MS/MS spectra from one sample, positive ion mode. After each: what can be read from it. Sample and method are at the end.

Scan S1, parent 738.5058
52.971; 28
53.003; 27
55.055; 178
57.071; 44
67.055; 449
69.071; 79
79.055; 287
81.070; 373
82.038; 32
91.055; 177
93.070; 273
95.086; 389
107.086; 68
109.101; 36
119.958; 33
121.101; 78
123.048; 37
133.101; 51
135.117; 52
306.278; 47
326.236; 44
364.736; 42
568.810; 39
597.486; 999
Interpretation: [M+H]+ of PE 36:5, C41H72NO8P (rule-based lipid annotation). Only the total of carbons and double bonds is known. Energy setting: 27.5.
Annotated peaks: 135.117: C10H15+; 133.101: C10H13+; 121.101: C9H13+; 107.086: C8H11+; 95.086: C7H11+; 93.070: C7H9+; 91.055: C7H7+; 81.070: C6H9+; 79.055: C6H7+; 69.071: C5H9+; 67.055: C5H7+; 57.071: C4H9+; 55.055: C4H7+

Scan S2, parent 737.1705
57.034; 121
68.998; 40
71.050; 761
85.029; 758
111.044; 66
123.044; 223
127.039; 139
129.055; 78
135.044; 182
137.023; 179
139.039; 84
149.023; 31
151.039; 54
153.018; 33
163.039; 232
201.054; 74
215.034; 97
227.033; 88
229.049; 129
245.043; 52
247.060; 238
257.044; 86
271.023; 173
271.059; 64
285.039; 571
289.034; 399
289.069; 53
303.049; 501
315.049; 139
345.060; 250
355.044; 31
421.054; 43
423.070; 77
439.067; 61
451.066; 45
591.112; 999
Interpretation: Ion C36H33O17+, likely [M+H]+ of C36H32O17; structure open. Estimated probability 0.97. Energy setting: 27.5.
Annotated peaks: 591.112: C30H23O13+; 451.066: C23H15O10+; 439.067: C22H15O10+; 423.070: C22H15O9+; 421.054: C22H13O9+; 345.060: C17H13O8+; 303.049: C15H11O7+; 289.034: C14H9O7+; 285.039: C15H9O6+; 257.044: C14H9O5+; 247.060: C13H11O5+; 229.049: C13H9O4+; 227.033: C13H7O4+; 215.034: C12H7O4+; 201.054: C12H9O3+; 163.039: C9H7O3+; 151.039: C8H7O3+; 139.039: C7H7O3+; 137.023: C7H5O3+; 135.044: C8H7O2+; 129.055: C6H9O3+; 127.039: C6H7O3+; 123.044: C7H7O2+; 111.044: C6H7O2+; 85.029: C4H5O2+; 71.050: C4H7O+; 68.998: C3HO2+; 57.034: C3H5O+

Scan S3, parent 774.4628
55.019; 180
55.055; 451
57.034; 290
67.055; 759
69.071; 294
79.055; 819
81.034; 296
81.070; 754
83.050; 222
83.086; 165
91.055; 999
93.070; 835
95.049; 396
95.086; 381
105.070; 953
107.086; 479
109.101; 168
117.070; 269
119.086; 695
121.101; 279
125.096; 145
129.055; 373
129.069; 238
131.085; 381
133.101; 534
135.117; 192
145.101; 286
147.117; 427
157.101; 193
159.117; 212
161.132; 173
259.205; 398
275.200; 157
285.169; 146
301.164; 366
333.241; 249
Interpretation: Ion C39H68NO14+, likely [M+NH4]+ of C39H64O14; structure open. Estimated probability 0.79. Energy setting: 27.5.
Annotated peaks: 301.164: C15H25O6+; 285.169: C15H25O5+; 275.200: C18H27O2+; 259.205: C18H27O+; 161.132: C12H17+; 159.117: C12H15+; 157.101: C12H13+; 147.117: C11H15+; 145.101: C11H13+; 135.117: C10H15+; 133.101: C10H13+; 131.085: C10H11+; 129.069: C10H9+; 129.055: C6H9O3+; 125.096: C8H13O+; 121.101: C9H13+; 119.086: C9H11+; 117.070: C9H9+; 109.101: C8H13+; 107.086: C8H11+; 105.070: C8H9+; 95.086: C7H11+; 95.049: C6H7O+; 93.070: C7H9+; 91.055: C7H7+; 83.086: C6H11+; 83.050: C5H7O+; 81.070: C6H9+; 81.034: C5H5O+; 79.055: C6H7+; 69.071: C5H9+; 67.055: C5H7+; 57.034: C3H5O+; 55.055: C4H7+; 55.019: C3H3O+

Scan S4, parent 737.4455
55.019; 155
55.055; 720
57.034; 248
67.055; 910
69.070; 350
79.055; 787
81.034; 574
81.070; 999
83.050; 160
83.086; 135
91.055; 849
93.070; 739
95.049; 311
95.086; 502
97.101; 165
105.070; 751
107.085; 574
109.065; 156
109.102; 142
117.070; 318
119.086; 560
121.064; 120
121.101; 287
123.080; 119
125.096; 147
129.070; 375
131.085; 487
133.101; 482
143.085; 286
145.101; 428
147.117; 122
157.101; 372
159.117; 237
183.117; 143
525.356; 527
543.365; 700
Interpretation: Ion formula C40H65O12+; adduct and structure open. Estimated probability 0.95. Energy setting: 27.5.
Annotated peaks: 525.356: C33H49O5+; 183.117: C14H15+; 159.117: C12H15+; 157.101: C12H13+; 147.117: C11H15+; 145.101: C11H13+; 143.085: C11H11+; 133.101: C10H13+; 131.085: C10H11+; 129.070: C10H9+; 125.096: C8H13O+; 123.080: C8H11O+; 121.101: C9H13+; 121.064: C8H9O+; 119.086: C9H11+; 117.070: C9H9+; 109.102: C8H13+; 109.065: C7H9O+; 107.085: C8H11+; 105.070: C8H9+; 97.101: C7H13+; 95.086: C7H11+; 95.049: C6H7O+; 93.070: C7H9+; 91.055: C7H7+; 83.086: C6H11+; 83.050: C5H7O+; 81.070: C6H9+; 81.034: C5H5O+; 79.055: C6H7+; 69.070: C5H9+; 67.055: C5H7+; 57.034: C3H5O+; 55.055: C4H7+; 55.019: C3H3O+

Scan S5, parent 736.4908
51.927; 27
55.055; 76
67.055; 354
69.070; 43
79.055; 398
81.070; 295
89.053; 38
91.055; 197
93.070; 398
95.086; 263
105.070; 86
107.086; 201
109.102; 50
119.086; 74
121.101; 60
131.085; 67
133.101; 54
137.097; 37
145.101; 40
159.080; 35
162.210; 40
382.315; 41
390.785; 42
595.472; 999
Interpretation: PE 36:6, C41H70NO8P, [M+H]+; phosphatidylethanolamine by its class-specific fragments. Only the total of carbons and double bonds is known. Energy setting: 27.5.
Annotated peaks: 595.472: C39H63O4+; 145.101: C11H13+; 133.101: C10H13+; 131.085: C10H11+; 121.101: C9H13+; 119.086: C9H11+; 109.102: C8H13+; 107.086: C8H11+; 105.070: C8H9+; 95.086: C7H11+; 93.070: C7H9+; 91.055: C7H7+; 81.070: C6H9+; 79.055: C6H7+; 69.070: C5H9+; 67.055: C5H7+; 55.055: C4H7+

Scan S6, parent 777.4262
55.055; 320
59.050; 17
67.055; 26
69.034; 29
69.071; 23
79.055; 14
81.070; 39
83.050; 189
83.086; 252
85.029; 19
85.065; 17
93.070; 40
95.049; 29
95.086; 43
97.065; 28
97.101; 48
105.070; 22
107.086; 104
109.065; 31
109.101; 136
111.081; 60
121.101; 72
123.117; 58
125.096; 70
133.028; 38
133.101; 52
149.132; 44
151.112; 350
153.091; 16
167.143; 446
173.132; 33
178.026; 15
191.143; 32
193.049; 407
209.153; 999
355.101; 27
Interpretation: Ion formula C38H65O16+; adduct and structure open. Estimated probability 0.98. Energy setting: 27.5.
Annotated peaks: 209.153: C13H21O2+; 193.049: C10H9O4+; 167.143: C11H19O+; 151.112: C10H15O+; 149.132: C11H17+; 133.101: C10H13+; 125.096: C8H13O+; 123.117: C9H15+; 121.101: C9H13+; 111.081: C7H11O+; 109.101: C8H13+; 107.086: C8H11+; 97.101: C7H13+; 95.086: C7H11+; 93.070: C7H9+; 83.086: C6H11+; 83.050: C5H7O+; 55.055: C4H7+

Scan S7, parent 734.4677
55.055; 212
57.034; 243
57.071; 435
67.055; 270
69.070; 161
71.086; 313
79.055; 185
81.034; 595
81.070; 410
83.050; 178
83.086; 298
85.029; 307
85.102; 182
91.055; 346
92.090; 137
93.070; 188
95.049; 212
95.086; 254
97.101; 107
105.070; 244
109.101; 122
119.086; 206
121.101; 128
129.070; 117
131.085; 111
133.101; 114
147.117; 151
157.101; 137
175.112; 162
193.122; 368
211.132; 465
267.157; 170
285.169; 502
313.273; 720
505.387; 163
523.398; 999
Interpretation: Ion C37H68NO13+, likely [M+NH4]+ of C37H64O13; structure open. Estimated probability 0.96. Energy setting: 27.5.
Annotated peaks: 523.398: C31H55O6+; 313.273: C19H37O3+; 285.169: C15H25O5+; 211.132: C12H19O3+; 193.122: C12H17O2+; 175.112: C12H15O+; 157.101: C12H13+; 147.117: C11H15+; 133.101: C10H13+; 131.085: C10H11+; 129.070: C10H9+; 121.101: C9H13+; 119.086: C9H11+; 109.101: C8H13+; 105.070: C8H9+; 97.101: C7H13+; 95.086: C7H11+; 95.049: C6H7O+; 93.070: C7H9+; 91.055: C7H7+; 85.102: C6H13+; 85.029: C4H5O2+; 83.086: C6H11+; 83.050: C5H7O+; 81.070: C6H9+; 81.034: C5H5O+; 79.055: C6H7+; 71.086: C5H11+; 69.070: C5H9+; 67.055: C5H7+; 57.071: C4H9+; 57.034: C3H5O+; 55.055: C4H7+
Structure candidates for C37H64O13 [M+NH4]+, most likely first: CCCCCCCCCCCCCCCC(=O)OCC(COC1OC(C(=O)O)C(O)C(O)C1O)OC(=O)CCCCCCCC(O)C=CC=O (in silico) 0.11; other 0.89

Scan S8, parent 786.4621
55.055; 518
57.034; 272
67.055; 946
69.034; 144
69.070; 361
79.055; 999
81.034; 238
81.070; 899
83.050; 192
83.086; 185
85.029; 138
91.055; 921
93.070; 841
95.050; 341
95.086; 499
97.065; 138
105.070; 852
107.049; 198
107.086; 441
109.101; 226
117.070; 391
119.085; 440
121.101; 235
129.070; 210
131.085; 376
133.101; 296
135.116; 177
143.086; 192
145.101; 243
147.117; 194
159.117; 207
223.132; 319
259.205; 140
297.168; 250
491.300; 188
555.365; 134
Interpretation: Ion C40H68NO14+; neutral C40H64O14, RDBE 9; structure open. Energy setting: 27.5.
Annotated peaks: 491.300: C28H43O7+; 259.205: C18H27O+; 159.117: C12H15+; 147.117: C11H15+; 145.101: C11H13+; 143.086: C11H11+; 135.116: C10H15+; 133.101: C10H13+; 131.085: C10H11+; 129.070: C10H9+; 121.101: C9H13+; 119.085: C9H11+; 117.070: C9H9+; 109.101: C8H13+; 107.086: C8H11+; 107.049: C7H7O+; 105.070: C8H9+; 97.065: C6H9O+; 95.086: C7H11+; 95.050: C6H7O+; 93.070: C7H9+; 91.055: C7H7+; 85.029: C4H5O2+; 83.086: C6H11+; 83.050: C5H7O+; 81.070: C6H9+; 81.034: C5H5O+; 79.055: C6H7+; 69.070: C5H9+; 69.034: C4H5O+; 67.055: C5H7+; 57.034: C3H5O+; 55.055: C4H7+

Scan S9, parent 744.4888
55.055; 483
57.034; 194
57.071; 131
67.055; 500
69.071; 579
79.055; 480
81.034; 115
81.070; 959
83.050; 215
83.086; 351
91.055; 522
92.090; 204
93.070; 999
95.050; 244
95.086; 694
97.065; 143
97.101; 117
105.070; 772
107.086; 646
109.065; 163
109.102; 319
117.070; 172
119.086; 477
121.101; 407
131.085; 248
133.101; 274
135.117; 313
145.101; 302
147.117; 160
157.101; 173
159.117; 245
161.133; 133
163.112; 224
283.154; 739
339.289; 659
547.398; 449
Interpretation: Ion C39H70NO12+, likely [M+NH4]+ of C39H66O12; structure open. Estimated probability 0.91. Energy setting: 27.5.
Annotated peaks: 547.398: C33H55O6+; 339.289: C21H39O3+; 283.154: C15H23O5+; 163.112: C11H15O+; 161.133: C12H17+; 159.117: C12H15+; 157.101: C12H13+; 147.117: C11H15+; 145.101: C11H13+; 135.117: C10H15+; 133.101: C10H13+; 131.085: C10H11+; 121.101: C9H13+; 119.086: C9H11+; 117.070: C9H9+; 109.102: C8H13+; 109.065: C7H9O+; 107.086: C8H11+; 105.070: C8H9+; 97.101: C7H13+; 97.065: C6H9O+; 95.086: C7H11+; 95.050: C6H7O+; 93.070: C7H9+; 91.055: C7H7+; 83.086: C6H11+; 83.050: C5H7O+; 81.070: C6H9+; 81.034: C5H5O+; 79.055: C6H7+; 69.071: C5H9+; 67.055: C5H7+; 57.071: C4H9+; 57.034: C3H5O+; 55.055: C4H7+

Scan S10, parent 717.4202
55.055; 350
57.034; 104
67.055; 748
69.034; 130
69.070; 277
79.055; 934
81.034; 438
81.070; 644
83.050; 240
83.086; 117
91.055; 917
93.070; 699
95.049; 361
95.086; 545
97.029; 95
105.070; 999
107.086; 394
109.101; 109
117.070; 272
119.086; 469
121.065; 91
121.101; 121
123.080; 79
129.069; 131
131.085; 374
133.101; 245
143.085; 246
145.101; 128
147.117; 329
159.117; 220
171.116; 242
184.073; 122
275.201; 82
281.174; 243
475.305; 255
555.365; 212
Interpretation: Formula only (level 4): C38H62O11, [M+Na]+. Energy setting: 27.5.
Annotated peaks: 555.365: C32H52NaO6+; 281.174: C16H25O4+; 275.201: C18H27O2+; 184.073: C9H12O4+•; 171.116: C13H15+; 159.117: C12H15+; 147.117: C11H15+; 145.101: C11H13+; 143.085: C11H11+; 133.101: C10H13+; 131.085: C10H11+; 129.069: C10H9+; 123.080: C8H11O+; 121.101: C9H13+; 121.065: C8H9O+; 119.086: C9H11+; 117.070: C9H9+; 109.101: C8H13+; 107.086: C8H11+; 105.070: C8H9+; 97.029: C5H5O2+; 95.086: C7H11+; 95.049: C6H7O+; 93.070: C7H9+; 91.055: C7H7+; 83.086: C6H11+; 83.050: C5H7O+; 81.070: C6H9+; 81.034: C5H5O+; 79.055: C6H7+; 69.070: C5H9+; 69.034: C4H5O+; 67.055: C5H7+; 57.034: C3H5O+; 55.055: C4H7+

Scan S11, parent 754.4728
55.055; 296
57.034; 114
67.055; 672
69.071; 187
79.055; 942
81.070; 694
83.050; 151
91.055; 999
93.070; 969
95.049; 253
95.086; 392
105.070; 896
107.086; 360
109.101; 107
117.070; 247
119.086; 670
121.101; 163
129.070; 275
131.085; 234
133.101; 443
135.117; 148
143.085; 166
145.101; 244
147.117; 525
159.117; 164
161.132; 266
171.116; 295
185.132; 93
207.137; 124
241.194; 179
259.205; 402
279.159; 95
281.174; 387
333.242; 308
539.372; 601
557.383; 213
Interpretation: Level 3: related to the [M+NH4]+ ion of Suavissimoside R1, CC1CCC2(C(=O)OC3OC(CO)C(O)C(O)C3O)CCC3(C)C(=CCC4C5(C)CC(O)C(O)C(C)(C(=O)O)C5CCC43C)C2C1(C)O, with +C4H8 (+56.0626 Da). So [M+NH4]+ of C40H64O12. Treat the relationship as a lead only. Energy setting: 27.5.
Annotated peaks: 259.205: C18H27O+; 241.194: C18H25+; 185.132: C14H17+; 171.116: C13H15+; 161.132: C12H17+; 159.117: C12H15+; 147.117: C11H15+; 145.101: C11H13+; 143.085: C11H11+; 135.117: C10H15+; 133.101: C10H13+; 131.085: C10H11+; 129.070: C10H9+; 121.101: C9H13+; 119.086: C9H11+; 117.070: C9H9+; 109.101: C8H13+; 107.086: C8H11+; 105.070: C8H9+; 95.086: C7H11+; 93.070: C7H9+; 91.055: C7H7+; 81.070: C6H9+; 79.055: C6H7+; 69.071: C5H9+; 67.055: C5H7+; 55.055: C4H7+

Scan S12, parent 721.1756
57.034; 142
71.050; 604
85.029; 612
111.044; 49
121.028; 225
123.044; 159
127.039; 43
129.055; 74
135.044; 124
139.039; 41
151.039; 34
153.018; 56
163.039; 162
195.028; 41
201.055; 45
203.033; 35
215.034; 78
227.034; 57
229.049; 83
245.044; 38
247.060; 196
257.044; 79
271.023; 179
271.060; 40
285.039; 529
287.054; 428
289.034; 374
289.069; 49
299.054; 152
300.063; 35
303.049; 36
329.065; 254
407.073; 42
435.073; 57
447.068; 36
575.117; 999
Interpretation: Ion C36H33O16+, likely [M+H]+ of C36H32O16; structure open. Estimated probability 0.92. Energy setting: 27.5.
Annotated peaks: 575.117: C30H23O12+; 435.073: C23H15O9+; 329.065: C17H13O7+; 289.034: C14H9O7+; 287.054: C15H11O6+; 285.039: C15H9O6+; 271.060: C15H11O5+; 257.044: C14H9O5+; 247.060: C13H11O5+; 229.049: C13H9O4+; 227.034: C13H7O4+; 215.034: C12H7O4+; 201.055: C12H9O3+; 195.028: C9H7O5+; 163.039: C9H7O3+; 153.018: C7H5O4+; 139.039: C7H7O3+; 135.044: C8H7O2+; 129.055: C6H9O3+; 127.039: C6H7O3+; 123.044: C7H7O2+; 121.028: C7H5O2+; 111.044: C6H7O2+; 85.029: C4H5O2+; 71.050: C4H7O+; 57.034: C3H5O+

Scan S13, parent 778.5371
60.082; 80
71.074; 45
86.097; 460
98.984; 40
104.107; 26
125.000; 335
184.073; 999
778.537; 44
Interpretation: phosphatidylcholine; PC 36:6; C44H76NO8P; [M+H]+. Sum composition; the individual chains are not resolved. Energy setting: 27.5.
Annotated peaks: 778.537: precursor; 184.073: C5H15NO4P+; 125.000: C2H6O4P+; 98.984: H4O4P+; 86.097: C5H12N+; 60.082: C3H10N+

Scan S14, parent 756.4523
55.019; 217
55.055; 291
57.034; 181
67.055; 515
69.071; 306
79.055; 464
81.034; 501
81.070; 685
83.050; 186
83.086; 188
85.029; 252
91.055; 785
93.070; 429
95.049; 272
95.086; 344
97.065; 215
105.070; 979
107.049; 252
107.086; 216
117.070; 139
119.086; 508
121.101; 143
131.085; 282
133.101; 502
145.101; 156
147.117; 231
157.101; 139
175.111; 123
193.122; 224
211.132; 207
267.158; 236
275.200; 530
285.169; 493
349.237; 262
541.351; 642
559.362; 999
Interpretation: Ion C39H66NO13+, likely [M+NH4]+ of C39H62O13; structure open. Estimated probability 0.92. Energy setting: 27.5.
Annotated peaks: 559.362: C33H51O7+; 349.237: C21H33O4+; 285.169: C15H25O5+; 275.200: C18H27O2+; 211.132: C12H19O3+; 193.122: C12H17O2+; 157.101: C12H13+; 147.117: C11H15+; 145.101: C11H13+; 133.101: C10H13+; 131.085: C10H11+; 121.101: C9H13+; 119.086: C9H11+; 117.070: C9H9+; 107.086: C8H11+; 107.049: C7H7O+; 105.070: C8H9+; 97.065: C6H9O+; 95.086: C7H11+; 95.049: C6H7O+; 93.070: C7H9+; 91.055: C7H7+; 85.029: C4H5O2+; 83.086: C6H11+; 83.050: C5H7O+; 81.070: C6H9+; 81.034: C5H5O+; 79.055: C6H7+; 69.071: C5H9+; 67.055: C5H7+; 57.034: C3H5O+; 55.055: C4H7+; 55.019: C3H3O+

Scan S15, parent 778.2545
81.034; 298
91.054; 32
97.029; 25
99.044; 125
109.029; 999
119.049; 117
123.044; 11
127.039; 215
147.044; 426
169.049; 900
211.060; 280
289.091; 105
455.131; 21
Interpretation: Ion C36H44NO18+, likely [M+NH4]+ of C36H40O18; structure open. Likely class: Carboxylic acids and derivatives. Estimated probability 0.99. Energy setting: 27.5.
Annotated peaks: 289.091: C12H17O8+; 211.060: C10H11O5+; 169.049: C8H9O4+; 147.044: C9H7O2+; 127.039: C6H7O3+; 119.049: C8H7O+; 109.029: C6H5O2+; 99.044: C5H7O2+; 81.034: C5H5O+
Structure candidates for C36H40O18 [M+NH4]+, most likely first: CC(=O)OCC1OC(OC2(CO)OC(COC(=O)C=Cc3ccc(O)cc3)C(O)C2OC(=O)C=Cc2ccc(O)cc2)C(OC(C)=O)C(O)C1OC(C)=O (in silico) 0.11; CC(=O)OCC1OC(OC2(COC(C)=O)OC(COC(=O)C=Cc3ccc(O)cc3)C(O)C2OC(=O)C=Cc2ccc(O)cc2)C(OC(C)=O)C(O)C1O 0.07; CC(=O)OCC1OC(OC2OC=CC3C(OC(=O)C=Cc4ccc(OC(C)=O)cc4)C4OC4(COC(C)=O)C23)C(OC(C)=O)C(OC(C)=O)C1OC(C)=O 0.05; other 0.77

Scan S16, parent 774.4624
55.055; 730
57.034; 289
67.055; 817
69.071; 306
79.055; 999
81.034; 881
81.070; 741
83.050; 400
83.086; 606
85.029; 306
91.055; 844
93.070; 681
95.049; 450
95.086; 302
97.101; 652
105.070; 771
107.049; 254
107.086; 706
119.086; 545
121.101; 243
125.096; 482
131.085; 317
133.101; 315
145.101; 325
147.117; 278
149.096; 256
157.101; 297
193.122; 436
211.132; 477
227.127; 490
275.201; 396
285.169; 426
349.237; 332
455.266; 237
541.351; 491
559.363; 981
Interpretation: Ion C39H68NO14+, likely [M+NH4]+ of C39H64O14; structure open. Estimated probability 0.94. Energy setting: 27.5.
Annotated peaks: 455.266: C24H39O8+; 349.237: C21H33O4+; 285.169: C15H25O5+; 275.201: C18H27O2+; 227.127: C12H19O4+; 211.132: C12H19O3+; 193.122: C12H17O2+; 157.101: C12H13+; 149.096: C10H13O+; 147.117: C11H15+; 145.101: C11H13+; 133.101: C10H13+; 131.085: C10H11+; 125.096: C8H13O+; 121.101: C9H13+; 119.086: C9H11+; 107.086: C8H11+; 107.049: C7H7O+; 105.070: C8H9+; 97.101: C7H13+; 95.086: C7H11+; 95.049: C6H7O+; 93.070: C7H9+; 91.055: C7H7+; 85.029: C4H5O2+; 83.086: C6H11+; 83.050: C5H7O+; 81.070: C6H9+; 81.034: C5H5O+; 79.055: C6H7+; 69.071: C5H9+; 67.055: C5H7+; 57.034: C3H5O+; 55.055: C4H7+

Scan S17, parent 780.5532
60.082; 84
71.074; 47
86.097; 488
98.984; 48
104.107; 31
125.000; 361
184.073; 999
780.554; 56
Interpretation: PC 36:5, C44H78NO8P, [M+H]+; phosphatidylcholine by its class-specific fragments. Only the total of carbons and double bonds is known. Energy setting: 27.5.
Annotated peaks: 780.554: precursor; 184.073: C5H15NO4P+; 125.000: C2H6O4P+; 98.984: H4O4P+; 86.097: C5H12N+; 60.082: C3H10N+

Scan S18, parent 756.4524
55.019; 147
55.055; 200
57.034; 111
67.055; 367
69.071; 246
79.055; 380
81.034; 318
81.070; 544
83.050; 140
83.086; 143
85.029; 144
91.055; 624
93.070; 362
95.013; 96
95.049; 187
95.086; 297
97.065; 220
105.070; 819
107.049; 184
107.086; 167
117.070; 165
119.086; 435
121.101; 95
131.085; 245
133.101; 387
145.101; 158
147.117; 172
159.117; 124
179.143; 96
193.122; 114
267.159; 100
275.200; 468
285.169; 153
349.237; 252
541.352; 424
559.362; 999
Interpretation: Ion C39H66NO13+, likely [M+NH4]+ of C39H62O13; structure open. Estimated probability 0.92. Energy setting: 27.5.
Annotated peaks: 559.362: C33H51O7+; 349.237: C21H33O4+; 285.169: C15H25O5+; 275.200: C18H27O2+; 267.159: C15H23O4+; 193.122: C12H17O2+; 179.143: C12H19O+; 159.117: C12H15+; 147.117: C11H15+; 145.101: C11H13+; 133.101: C10H13+; 131.085: C10H11+; 121.101: C9H13+; 119.086: C9H11+; 117.070: C9H9+; 107.086: C8H11+; 107.049: C7H7O+; 105.070: C8H9+; 97.065: C6H9O+; 95.086: C7H11+; 95.049: C6H7O+; 95.013: C5H3O2+; 93.070: C7H9+; 91.055: C7H7+; 85.029: C4H5O2+; 83.086: C6H11+; 83.050: C5H7O+; 81.070: C6H9+; 81.034: C5H5O+; 79.055: C6H7+; 69.071: C5H9+; 67.055: C5H7+; 57.034: C3H5O+; 55.055: C4H7+; 55.019: C3H3O+

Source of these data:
Study organism: Cercis glabra
Instrument: Q Exactive
Dataset: Reference metabolome of Cercis glabra, several tissues, redundant spectra removed
